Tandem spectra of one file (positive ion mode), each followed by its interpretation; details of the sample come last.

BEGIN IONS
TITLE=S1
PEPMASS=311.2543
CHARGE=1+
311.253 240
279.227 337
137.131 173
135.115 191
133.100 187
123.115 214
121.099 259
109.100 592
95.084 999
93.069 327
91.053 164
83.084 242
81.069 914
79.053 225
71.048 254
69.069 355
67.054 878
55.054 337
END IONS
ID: C17H36NaO3+ fits the precursor and fragments; [M+Na]+ of C17H36O3. Structure not assigned. Eluted at 7.3 min.
Fragment ions: 55.054 C4H7+; 67.054 C5H7+; 69.069 C5H9+; 71.048 C4H7O+; 83.084 C6H11+; 279.227 C16H32NaO2+ (CH4O lost); 311.253 precursor

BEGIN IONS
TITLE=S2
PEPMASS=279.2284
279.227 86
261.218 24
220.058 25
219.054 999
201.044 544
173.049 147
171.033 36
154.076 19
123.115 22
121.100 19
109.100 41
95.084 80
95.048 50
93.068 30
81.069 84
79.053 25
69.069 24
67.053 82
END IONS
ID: No confident match or formula. Eluted at 7.3 min.

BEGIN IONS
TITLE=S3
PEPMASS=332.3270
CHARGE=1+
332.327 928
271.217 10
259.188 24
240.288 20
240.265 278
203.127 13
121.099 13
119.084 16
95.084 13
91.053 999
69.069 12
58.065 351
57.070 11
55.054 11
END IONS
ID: Unknown. Eluted at 6.9 min.

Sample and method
Species: Mus musculus
Acquired on: Q Exactive
Strain: C57BL/6J
Material: feces
Method: Q Exactive
Title: Hyperglycemic Gut Antibiotic Resilience
Tags: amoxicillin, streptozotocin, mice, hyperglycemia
